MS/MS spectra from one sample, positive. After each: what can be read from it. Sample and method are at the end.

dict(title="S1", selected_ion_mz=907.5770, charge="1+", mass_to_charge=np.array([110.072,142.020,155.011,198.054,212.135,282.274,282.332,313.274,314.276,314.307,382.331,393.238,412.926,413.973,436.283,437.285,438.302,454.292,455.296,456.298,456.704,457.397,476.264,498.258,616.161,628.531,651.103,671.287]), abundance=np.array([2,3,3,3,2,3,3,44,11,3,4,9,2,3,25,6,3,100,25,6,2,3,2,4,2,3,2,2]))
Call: Composition C42H89N2O14P2+; not identified further. Likely class: Glycerophospholipids. (p = 1.00). Eluted at 402 s.

dict(title="S2", selected_ion_mz=276.1597, charge="1+", mass_to_charge=np.array([109.101,128.057,130.067,132.041,146.059,147.067,156.081,159.065,160.039,163.127,172.808,173.050,174.056,174.096,175.062,176.064,178.054,186.054,188.071,189.083,191.084,202.084,218.108,230.115,242.153,249.122,274.181,276.161]), abundance=np.array([10,10,9,12,34,43,10,10,20,11,11,12,12,10,100,42,12,18,39,12,14,35,9,9,9,11,24,23]), label=["C8H13+","","","","C9H8NO+","","C11H10N+","","C9H6NO2+","","","","","","","","","","C11H10NO2+","","C15H11+","C12H12NO2+","","C14H16NO2+","","","","C16H22NO3+ precursor"])
Call: C16H22NO3+; most likely C16H21NO3 as [M+H]+. No structure assigned. (p = 0.91). Eluted at 492 s.

dict(title="S3", selected_ion_mz=768.5540, charge="1+", mass_to_charge=np.array([86.091,86.964,97.104,124.994,146.983,155.178,161.095,164.988,173.020,184.073,195.011,262.062,282.196,295.335,336.127,341.306,387.276,406.313,495.398,577.540,578.533,580.376,627.537,628.538,629.542,630.537,630.574,711.484]), abundance=np.array([9,8,10,9,14,9,9,10,12,100,11,9,12,9,9,24,9,10,10,9,12,9,54,15,10,9,11,9]), label=["","","","","C4H4O4P+","C11H23+","C11H13O+","","C3H10O6P+","","","C13H13NO3P+","","C21H43+","","","","","C30H56O3P+","","","C32H55NO6P+","C41H71O4+","","","","",""])
Call: Composition C43H79NO8P+; not identified further. (p = 0.99). Eluted at 493 s.

dict(title="S4", selected_ion_mz=716.5230, charge="1+", mass_to_charge=np.array([81.070,95.082,97.098,109.098,111.119,120.965,121.100,125.130,135.118,163.148,164.008,184.074,219.207,237.220,247.240,264.268,265.254,280.266,281.266,282.276,311.258,339.288,575.503,575.595,576.507,577.510,578.520,716.520]), abundance=np.array([6,4,4,8,4,7,6,4,5,4,4,4,6,11,3,10,9,4,4,3,4,5,100,5,52,18,8,3]), label=["C6H9+","","","","","","C9H13+","","","","","","","C16H29O+","","C18H34N+","C18H33O+","","","","","C21H39O3+","C37H67O4+","","C33H71NO4P+","","","C39H75NO8P+ precursor"])
Call: Fragments are those of a phosphatidylethanolamine. Mass fits PE 34:2, C39H74NO8P, as [M+H]+. Eluted at 650 s.

dict(title="S5", selected_ion_mz=548.5397, charge="1+", mass_to_charge=np.array([153.078,162.045,185.153,205.109,208.899,239.207,249.181,252.275,260.165,264.270,265.269,269.071,270.253,285.249,287.193,288.199,288.761,298.355,299.347,307.262,359.124,371.380,482.999,511.170,531.346,546.059,546.366,546.724]), abundance=np.array([48,38,34,36,52,29,47,32,34,97,32,50,30,46,32,100,40,51,30,40,30,34,37,30,30,45,48,32]), label=["","","C11H21O2+","","","","","","","C18H34N+","","","","","","","","","","C20H35O2+","","","","","","","",""])
Call: Level 3: Cer 18:1;O2/18:0 | C36H71NO3 | [M+H-H2O]+. Double-bond positions are not determined. Eluted at 660 s.

dict(title="S6", selected_ion_mz=328.2272, charge="1+", mass_to_charge=np.array([88.077,92.045,116.044,123.122,131.071,132.082,146.055,158.060,159.068,160.072,162.054,171.067,172.075,173.081,174.055,174.084,175.062,176.071,183.065,185.083,188.071,198.087,200.108,240.134,244.133,310.308,312.322,328.224]), abundance=np.array([17,12,12,15,13,16,13,39,62,21,20,14,100,21,13,23,25,29,19,19,21,16,13,18,17,13,17,81]), label=["C4H10NO+","","","","","C9H10N+","","C10H8NO+","","","C9H8NO2+","","C11H10NO+","","C10H8NO2+","","","C10H10NO2+","","","C11H10NO2+","","","","C15H18NO2+","","","C21H30NO2+ precursor"])
Call: Composition C21H30NO2+; not identified further. (p = 0.96). Eluted at 417 s.

dict(title="S7", selected_ion_mz=716.5224, charge="1+", mass_to_charge=np.array([81.930,83.084,93.067,96.088,133.102,135.113,137.133,149.134,151.175,163.144,165.017,192.962,201.152,219.211,220.216,237.228,238.222,265.255,335.244,339.289,364.160,497.284,549.493,575.507,576.507,577.523,578.537,657.495]), abundance=np.array([5,5,5,5,5,5,7,5,5,8,5,5,5,9,6,8,7,8,5,7,5,7,7,100,35,16,7,5]), label=["","C6H11+","","","C10H13+","","C10H17+","","","","C8H5O4+","","","C16H27+","","","","","","C21H39O3+","","","","","","","",""])
Call: Level 3: PE 34:2 | C39H74NO8P | [M+H]+. Eluted at 681 s.

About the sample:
Study organism: Homo sapiens
Instrument: maXis
Preparation in this study: Sputum-derived communities cultured in tubes, sectioned by depth, extracted with solvent; LC-MS/MS on a Bruker maXis.
Material: sputum culture section
Study: 3D WinCF Tubes
